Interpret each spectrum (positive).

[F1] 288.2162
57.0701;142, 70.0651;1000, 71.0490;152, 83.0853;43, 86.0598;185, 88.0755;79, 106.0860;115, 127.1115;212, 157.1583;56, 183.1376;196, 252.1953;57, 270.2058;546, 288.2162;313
Ion formula C15H30NO4+; adduct and structure open. tR 269 s.
Fragment ions: 288.2162: precursor; 270.2058: C15H28NO3+ (loss of H2O); 252.1953: C15H26NO2+ (loss of 2 H2O); 183.1376: C11H19O2+; 157.1583: C10H21O+; 127.1115: C8H15O+; 106.0860: C4H12NO2+; 88.0755: C4H10NO+; 86.0598: C4H8NO+; 83.0853: C6H11+; 71.0490: C4H7O+; 70.0651: C4H8N+; 57.0701: C4H9+

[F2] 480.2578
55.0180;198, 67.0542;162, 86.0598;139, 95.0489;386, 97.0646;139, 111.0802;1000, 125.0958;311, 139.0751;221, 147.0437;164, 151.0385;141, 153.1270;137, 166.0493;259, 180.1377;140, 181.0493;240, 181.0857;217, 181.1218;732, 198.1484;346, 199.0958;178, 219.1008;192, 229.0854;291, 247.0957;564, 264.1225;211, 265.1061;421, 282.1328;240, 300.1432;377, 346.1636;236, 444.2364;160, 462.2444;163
Ion formula C25H38NO8+; adduct and structure open. tR 266 s.
Fragment ions: 444.2364: C25H34NO6+ (loss of 2 H2O); 346.1636: C19H24NO5+; 300.1432: C14H22NO6+; 282.1328: C14H20NO5+; 265.1061: C14H17O5+; 264.1225: C14H18NO4+; 247.0957: C14H15O4+; 229.0854: C14H13O3+; 219.1008: C13H15O3+; 199.0958: C10H15O4+; 198.1484: C11H20NO2+; 181.1218: C11H17O2+; 181.0857: C10H13O3+; 181.0493: C9H9O4+; 180.1377: C11H18NO+; 166.0493: C8H8NO3+; 153.1270: C10H17O+; 151.0385: C8H7O3+; 147.0437: C9H7O2+; 139.0751: C8H11O2+; 125.0958: C8H13O+; 111.0802: C7H11O+; 97.0646: C6H9O+; 95.0489: C6H7O+; 86.0598: C4H8NO+; 67.0542: C5H7+; 55.0180: C3H3O+

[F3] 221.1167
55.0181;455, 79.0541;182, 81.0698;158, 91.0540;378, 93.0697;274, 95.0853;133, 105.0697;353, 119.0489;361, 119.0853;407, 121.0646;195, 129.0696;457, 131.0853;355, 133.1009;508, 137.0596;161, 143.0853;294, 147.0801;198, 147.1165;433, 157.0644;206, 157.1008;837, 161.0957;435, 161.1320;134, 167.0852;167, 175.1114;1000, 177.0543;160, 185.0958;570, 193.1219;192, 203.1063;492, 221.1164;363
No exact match. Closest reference: Damsin, C=C1C(=O)OC2C1CCC(C)C1CCC(=O)C12C ([M+H]+ 249.1485), shifted by -28.0313 (-C2H4). Likely C13H16O3, observed as [M+H]+. The scaffold is a hypothesis. tR 269 s.
Fragment ions: 221.1164: precursor; 203.1063: C13H15O2+ (loss of H2O); 185.0958: C13H13O+ (loss of 2 H2O); 175.1114: C12H15O+ (loss of CH2O2); 167.0852: C13H11+ (loss of 3 H2O); 161.0957: C11H13O+ (loss of C2H4O2); 157.1008: C12H13+ (loss of CH2O2 + H2O); 147.1165: C11H15+ (loss of C2H2O3); 147.0801: C10H11O+ (loss of C3H6O2); 143.0853: C11H11+ (loss of C2H6O3); 133.1009: C10H13+ (loss of C3H4O3); 131.0853: C10H11+ (loss of C3H6O3); 129.0696: C10H9+ (loss of C3H8O3); 121.0646: C8H9O+; 119.0853: C9H11+; 119.0489: C8H7O+; 105.0697: C8H9+; 95.0853: C7H11+; 93.0697: C7H9+; 91.0540: C7H7+; 81.0698: C6H9+; 79.0541: C6H7+

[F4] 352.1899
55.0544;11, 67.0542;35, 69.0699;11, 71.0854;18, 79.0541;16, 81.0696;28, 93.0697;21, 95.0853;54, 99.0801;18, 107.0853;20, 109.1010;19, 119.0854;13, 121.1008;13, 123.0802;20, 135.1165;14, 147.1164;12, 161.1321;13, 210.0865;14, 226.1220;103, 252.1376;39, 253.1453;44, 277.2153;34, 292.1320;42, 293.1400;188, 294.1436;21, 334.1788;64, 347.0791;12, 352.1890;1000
Ion formula probably C22H26NO3+. tR 264 s.
Fragment ions: 352.1890: precursor; 334.1788: C22H24NO2+ (loss of H2O); 293.1400: C19H19NO2+•; 292.1320: C19H18NO2+ (loss of C3H8O); 253.1453: C17H19NO+•; 252.1376: C17H18NO+; 226.1220: C15H16NO+; 161.1321: C12H17+; 147.1164: C11H15+; 135.1165: C10H15+; 123.0802: C8H11O+; 121.1008: C9H13+; 119.0854: C9H11+; 109.1010: C8H13+; 107.0853: C8H11+; 99.0801: C6H11O+; 95.0853: C7H11+; 93.0697: C7H9+; 81.0696: C6H9+; 79.0541: C6H7+; 71.0854: C5H11+; 69.0699: C5H9+; 67.0542: C5H7+; 55.0544: C4H7+

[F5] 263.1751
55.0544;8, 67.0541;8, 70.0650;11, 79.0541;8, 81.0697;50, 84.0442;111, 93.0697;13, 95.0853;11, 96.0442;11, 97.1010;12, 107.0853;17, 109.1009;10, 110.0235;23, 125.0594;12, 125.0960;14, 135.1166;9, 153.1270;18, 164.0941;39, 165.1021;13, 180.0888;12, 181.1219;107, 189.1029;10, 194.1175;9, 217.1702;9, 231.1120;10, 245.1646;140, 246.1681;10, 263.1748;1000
Ion formula probably C15H23N2O2+. tR 269 s.
Fragment ions: 263.1748: precursor; 245.1646: C15H21N2O+ (loss of H2O); 217.1702: C14H21N2+ (loss of CH2O2); 194.1175: C11H16NO2+ (loss of C4H7N); 181.1219: C11H17O2+ (loss of C4H6N2); 165.1021: C9H13N2O+ (loss of C6H10O); 164.0941: C9H12N2O+•; 153.1270: C10H17O+; 135.1166: C10H15+; 125.0960: C8H13O+; 125.0594: C7H9O2+; 110.0235: C5H4NO2+; 109.1009: C8H13+; 107.0853: C8H11+; 97.1010: C7H13+; 96.0442: C5H6NO+; 95.0853: C7H11+; 93.0697: C7H9+; 84.0442: C4H6NO+; 81.0697: C6H9+; 79.0541: C6H7+; 70.0650: C4H8N+; 67.0541: C5H7+; 55.0544: C4H7+

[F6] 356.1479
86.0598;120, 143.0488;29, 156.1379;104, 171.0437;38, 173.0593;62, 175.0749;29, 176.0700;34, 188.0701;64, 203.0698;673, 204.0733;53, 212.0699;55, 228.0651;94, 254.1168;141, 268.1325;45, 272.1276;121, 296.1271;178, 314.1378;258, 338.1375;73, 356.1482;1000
Ion formula probably C20H22NO5+. tR 269 s.
Fragment ions: 356.1482: precursor; 338.1375: C20H20NO4+ (loss of H2O); 314.1378: C18H20NO4+ (loss of C2H2O); 296.1271: C18H18NO3+ (loss of C2H4O2); 272.1276: C16H18NO3+ (loss of C4H4O2); 268.1325: C17H18NO2+ (loss of C3H4O3); 254.1168: C16H16NO2+; 228.0651: C13H10NO3+; 212.0699: C13H10NO2+; 203.0698: C12H11O3+; 188.0701: C11H10NO2+; 176.0700: C10H10NO2+; 175.0749: C11H11O2+; 173.0593: C11H9O2+; 171.0437: C11H7O2+; 143.0488: C10H7O+; 86.0598: C4H8NO+

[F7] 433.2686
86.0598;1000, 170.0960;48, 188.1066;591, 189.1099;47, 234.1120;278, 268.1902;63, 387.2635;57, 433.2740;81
Ion formula C24H37N2O5+; adduct and structure open. tR 265 s.
Fragment ions: 387.2635: C23H35N2O3+ (loss of CH2O2); 268.1902: C15H26NO3+; 234.1120: C13H16NO3+; 188.1066: C12H14NO+; 170.0960: C12H12N+; 86.0598: C4H8NO+

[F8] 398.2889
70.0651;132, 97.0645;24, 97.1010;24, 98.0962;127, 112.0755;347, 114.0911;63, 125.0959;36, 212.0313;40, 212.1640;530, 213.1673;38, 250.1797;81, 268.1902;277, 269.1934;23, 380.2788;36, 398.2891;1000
C22H40NO5+; most likely C22H39NO5 as [M+H]+. No structure assigned. tR 268 s.
Fragment ions: 398.2891: precursor; 380.2788: C22H38NO4+ (loss of H2O); 268.1902: C15H26NO3+; 250.1797: C15H24NO2+; 212.1640: C12H22NO2+; 125.0959: C8H13O+; 114.0911: C6H12NO+; 112.0755: C6H10NO+; 98.0962: C6H12N+; 97.1010: C7H13+; 97.0645: C6H9O+; 70.0651: C4H8N+

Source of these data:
Species named by the depositors: Alternaria
Acquired on: Q Exactive
Preparation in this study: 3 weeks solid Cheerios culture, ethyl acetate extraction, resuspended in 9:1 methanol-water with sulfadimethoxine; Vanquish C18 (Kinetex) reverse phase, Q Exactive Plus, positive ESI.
Extract: ethyl acetate
Time: 3 weeks
Material: fungal culture extract
Method: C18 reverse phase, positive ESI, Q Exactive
Title: Chemical and Genetic Fungal Diversity
MassIVE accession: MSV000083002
